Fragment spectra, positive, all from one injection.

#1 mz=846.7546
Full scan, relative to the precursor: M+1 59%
67.055 369 C5H7+
69.071 210 C5H9+
71.086 217 C5H11+
81.071 619 C6H9+
83.086 279 C6H11+
95.086 542 C7H11+
109.102 282 C8H13+
121.101 194 C9H13+
123.117 186 C9H15+
135.117 299 C10H15+
214.963 182
214.982 318
215.002 244
547.473 225 C35H63O4+
549.489 604 C35H65O4+
551.502 312
573.491 999 C37H65O4+
575.504 743 C37H67O4+
Result: Lipid: TG 50:3 (C53H96O6, [M+NH4]+). Only the total of carbons and double bonds is known. RT 854 s.

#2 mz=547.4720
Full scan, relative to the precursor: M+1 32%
55.055 182 C4H7+
57.071 494 C4H9+
67.055 557 C5H7+
69.071 381 C5H9+
71.086 408 C5H11+
81.070 927 C6H9+
83.086 396 C6H11+
85.102 253 C6H13+
93.070 203 C7H9+
95.086 944 C7H11+
97.102 256 C7H13+
107.086 179 C8H11+
109.101 463 C8H13+
121.101 286 C9H13+
123.117 279 C9H15+
135.117 221 C10H15+
211.206 173 C14H27O+
547.472 999 precursor
Result: The ion is C35H63O4+. RT 834 s.

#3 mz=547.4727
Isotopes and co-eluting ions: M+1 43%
55.055 140 C4H7+
57.071 629 C4H9+
67.055 586 C5H7+
69.071 409 C5H9+
71.086 532 C5H11+
81.071 907 C6H9+
83.086 295 C6H11+
85.102 297 C6H13+
93.071 211 C7H9+
95.086 999 C7H11+
97.102 284 C7H13+
109.102 505 C8H13+
121.101 221 C9H13+
123.117 338 C9H15+
135.117 168 C10H15+
137.133 169 C10H17+
211.206 208 C14H27O+
547.473 925 precursor
Result: The ion is C35H63O4+. RT 846 s.

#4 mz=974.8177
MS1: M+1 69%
69.071 354 C5H9+
71.086 286 C5H11+
79.055 435 C6H7+
81.070 863 C6H9+
83.086 295 C6H11+
91.055 560 C7H7+
93.070 617 C7H9+
95.086 786 C7H11+
105.070 345 C8H9+
107.086 425 C8H11+
109.102 370 C8H13+
117.070 314 C9H9+
119.086 291 C9H11+
121.102 359 C9H13+
131.086 401 C10H11+
133.101 405 C10H13+
145.102 351 C11H13+
629.551 999 C41H73O4+
Result: The ion is C63H108NO6+. RT 854 s.

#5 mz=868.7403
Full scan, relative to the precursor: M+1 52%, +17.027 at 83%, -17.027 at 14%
60.998 437
67.055 624 C5H7+
69.070 509 C5H9+
71.086 468 C5H11+
79.055 334 C6H7+
81.070 999 C6H9+
83.086 389 C6H11+
91.055 331 C7H7+
93.070 379 C7H9+
95.086 913 C7H11+
105.070 352 C8H9+
109.101 380 C8H13+
119.086 339 C9H11+
121.101 433 C9H13+
131.086 337 C10H11+
302.164 381
523.472 792 C33H63O4+
595.472 467 C39H63O4+
Result: [M+NH4]+ of TG 52:6, C55H94O6 (rule-based lipid annotation). RT 831 s.

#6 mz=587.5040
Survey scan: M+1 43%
55.055 208 C4H7+
67.055 692 C5H7+
69.070 439 C5H9+
79.055 171 C6H7+
81.070 966 C6H9+
83.086 441 C6H11+
93.070 250 C7H9+
95.086 999 C7H11+
97.102 310 C7H13+
107.086 216 C8H11+
109.102 429 C8H13+
121.101 336 C9H13+
123.117 215 C9H15+
135.117 321 C10H15+
137.132 132 C10H17+
149.132 168 C11H17+
214.880 204
587.503 908 precursor
Result: The ion is C38H67O4+. RT 832 s.

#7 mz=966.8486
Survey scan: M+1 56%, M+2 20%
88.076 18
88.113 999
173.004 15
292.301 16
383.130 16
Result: The ion is C62H112NO6+. RT 824 s.

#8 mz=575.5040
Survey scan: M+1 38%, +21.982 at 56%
55.055 116 C4H7+
57.071 465 C4H9+
67.055 457 C5H7+
69.071 260 C5H9+
71.086 377 C5H11+
81.070 744 C6H9+
83.086 319 C6H11+
85.102 250 C6H13+
93.070 157 C7H9+
95.086 745 C7H11+
97.102 188 C7H13+
107.086 103 C8H11+
109.101 396 C8H13+
121.101 135 C9H13+
123.117 273 C9H15+
214.920 206
263.238 108 C18H31O+
575.504 999 precursor
Result: The ion is C37H67O4+. RT 832 s.

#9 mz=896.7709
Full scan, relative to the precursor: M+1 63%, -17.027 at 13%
67.055 307 C5H7+
71.086 435 C5H11+
79.055 184 C6H7+
81.070 457 C6H9+
83.086 303 C6H11+
85.102 243 C6H13+
95.086 527 C7H11+
97.102 161 C7H13+
105.070 151 C8H9+
107.086 180 C8H11+
109.101 265 C8H13+
117.070 171 C9H9+
119.086 168 C9H11+
131.086 180 C10H11+
239.237 222
313.270 168
551.502 999
623.503 456 C41H67O4+
Result: triacylglycerol; TG 54:6; C57H98O6; [M+NH4]+. Sum composition; the individual chains are not resolved. RT 848 s.

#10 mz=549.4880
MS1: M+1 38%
55.055 167 C4H7+
57.071 612 C4H9+
67.055 338 C5H7+
69.071 388 C5H9+
71.086 416 C5H11+
81.070 539 C6H9+
83.086 487 C6H11+
85.102 324 C6H13+
93.070 120 C7H9+
95.086 660 C7H11+
97.102 315 C7H13+
109.101 345 C8H13+
111.117 117 C8H15+
121.101 234 C9H13+
123.117 217 C9H15+
135.117 260 C10H15+
237.221 127
549.487 999 precursor
Result: The ion is C35H65O4+. RT 850 s.

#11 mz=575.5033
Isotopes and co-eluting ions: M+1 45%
55.055 186 C4H7+
57.071 452 C4H9+
67.055 503 C5H7+
69.071 369 C5H9+
71.086 358 C5H11+
81.070 729 C6H9+
83.086 364 C6H11+
85.102 209 C6H13+
93.071 185 C7H9+
95.086 794 C7H11+
97.102 192 C7H13+
109.102 436 C8H13+
121.101 175 C9H13+
123.117 257 C9H15+
135.117 181 C10H15+
137.132 122 C10H17+
214.918 144
575.504 999 precursor
Result: The ion is C37H67O4+. RT 857 s.

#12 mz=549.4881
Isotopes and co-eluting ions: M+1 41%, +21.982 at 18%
55.055 208 C4H7+
57.071 653 C4H9+
67.055 362 C5H7+
69.070 490 C5H9+
71.086 500 C5H11+
81.070 629 C6H9+
83.086 480 C6H11+
85.102 316 C6H13+
95.086 725 C7H11+
97.102 395 C7H13+
109.102 367 C8H13+
111.117 148 C8H15+
121.101 295 C9H13+
123.117 202 C9H15+
135.117 245 C10H15+
137.133 129 C10H17+
239.237 139 C16H31O+
549.487 999 precursor
Result: The ion is C35H65O4+. RT 838 s.

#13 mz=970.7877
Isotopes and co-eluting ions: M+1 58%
71.086 414 C5H11+
79.055 552 C6H7+
81.071 852 C6H9+
83.086 328 C6H11+
91.055 999 C7H7+
93.070 651 C7H9+
95.086 711 C7H11+
105.070 719 C8H9+
109.102 402 C8H13+
117.070 350 C9H9+
119.086 539 C9H11+
121.102 387 C9H13+
131.085 590 C10H11+
133.101 391 C10H13+
145.101 410 C11H13+
313.276 341 C19H37O3+
623.501 804
625.516 950
Result: C63H104NO6+; most likely C63H100O6 as [M+NH4]+. No structure assigned. RT 830 s.

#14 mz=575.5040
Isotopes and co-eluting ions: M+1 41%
55.055 197 C4H7+
57.071 551 C4H9+
67.055 588 C5H7+
69.071 295 C5H9+
71.086 506 C5H11+
81.071 856 C6H9+
83.086 470 C6H11+
85.102 300 C6H13+
93.070 186 C7H9+
95.086 999 C7H11+
97.102 237 C7H13+
109.102 505 C8H13+
121.101 191 C9H13+
123.117 320 C9H15+
214.915 166
239.237 136 C16H31O+
263.238 139 C18H31O+
575.505 788 precursor
Result: The ion is C37H67O4+. Likely class: Glycerolipids. RT 844 s.

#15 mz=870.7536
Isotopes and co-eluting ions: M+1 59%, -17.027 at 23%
61.006 244
67.055 646 C5H7+
71.086 415 C5H11+
79.055 247 C6H7+
81.070 766 C6H9+
83.086 439 C6H11+
93.070 362 C7H9+
95.086 999 C7H11+
107.086 309 C8H11+
109.101 518 C8H13+
121.101 285 C9H13+
302.214 439
313.275 430 C19H37O3+
551.501 421
573.492 736
575.501 442
597.485 506
599.500 276
Result: Tentative composition C55H100NO6+. RT 843 s.

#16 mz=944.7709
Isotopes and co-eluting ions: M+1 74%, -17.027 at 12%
67.055 817 C5H7+
71.086 386 C5H11+
79.055 595 C6H7+
81.070 740 C6H9+
91.055 999 C7H7+
93.070 513 C7H9+
95.086 781 C7H11+
105.070 680 C8H9+
117.070 492 C9H9+
119.086 731 C9H11+
121.101 463 C9H13+
131.085 552 C10H11+
133.101 515 C10H13+
145.101 414 C11H13+
203.179 427
313.274 964 C19H37O3+
599.501 589
623.501 881
Result: The ion is C61H102NO6+. RT 822 s.

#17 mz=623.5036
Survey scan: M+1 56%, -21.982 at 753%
67.055 788 C5H7+
69.070 444 C5H9+
79.055 404 C6H7+
81.070 999 C6H9+
83.086 305 C6H11+
91.055 520 C7H7+
93.070 498 C7H9+
95.086 878 C7H11+
105.070 379 C8H9+
107.086 318 C8H11+
109.102 457 C8H13+
119.086 367 C9H11+
121.101 376 C9H13+
131.086 241 C10H11+
133.101 371 C10H13+
337.274 639
339.289 272
623.503 554 precursor
Result: The ion is C41H67O4+. RT 840 s.

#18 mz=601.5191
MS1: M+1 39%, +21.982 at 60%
55.055 267 C4H7+
57.071 164 C4H9+
67.055 738 C5H7+
69.070 567 C5H9+
79.055 216 C6H7+
81.070 944 C6H9+
83.086 469 C6H11+
93.070 299 C7H9+
95.086 999 C7H11+
97.102 314 C7H13+
107.086 225 C8H11+
109.102 551 C8H13+
121.101 370 C9H13+
123.117 262 C9H15+
135.117 304 C10H15+
149.132 166 C11H17+
265.253 161 C18H33O+
601.518 960 precursor
Result: The ion is C39H69O4+. Likely class: Glycerolipids. RT 839 s.

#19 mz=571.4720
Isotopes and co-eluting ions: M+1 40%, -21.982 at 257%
57.071 473 C4H9+
67.055 692 C5H7+
69.070 402 C5H9+
71.086 368 C5H11+
79.055 368 C6H7+
81.070 956 C6H9+
83.086 411 C6H11+
91.055 386 C7H7+
93.070 474 C7H9+
95.086 810 C7H11+
105.070 321 C8H9+
109.101 487 C8H13+
119.086 398 C9H11+
121.101 416 C9H13+
123.117 282 C9H15+
133.101 321 C10H13+
135.117 275 C10H15+
571.472 999 precursor
Result: The ion is C35H64NaO4+. This ion alone may not settle the call. RT 835 s.

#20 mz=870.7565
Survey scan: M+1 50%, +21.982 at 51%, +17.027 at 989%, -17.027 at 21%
67.055 523 C5H7+
69.071 378 C5H9+
71.086 250 C5H11+
81.070 920 C6H9+
83.086 420 C6H11+
93.071 461 C7H9+
95.086 999 C7H11+
97.102 303 C7H13+
107.086 311 C8H11+
109.102 425 C8H13+
121.101 528 C9H13+
123.117 323 C9H15+
135.117 460 C10H15+
573.489 586 C37H65O4+
575.504 371 C37H67O4+
597.484 330
599.500 417
870.753 378 precursor
Result: The ion is C55H100NO6+. Likely class: Glycerolipids. RT 855 s.

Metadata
Sample origin: Mus musculus
Acquired on: Thermo Q Exactive HF-X Orbitrap
Genotype: p53 K316P mutant
Extract: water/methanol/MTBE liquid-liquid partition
Strain: C57BL/6J
Material: liver
Method: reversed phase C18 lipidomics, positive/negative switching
Run details: experimental factor(s): p53 K316P m/m
Title: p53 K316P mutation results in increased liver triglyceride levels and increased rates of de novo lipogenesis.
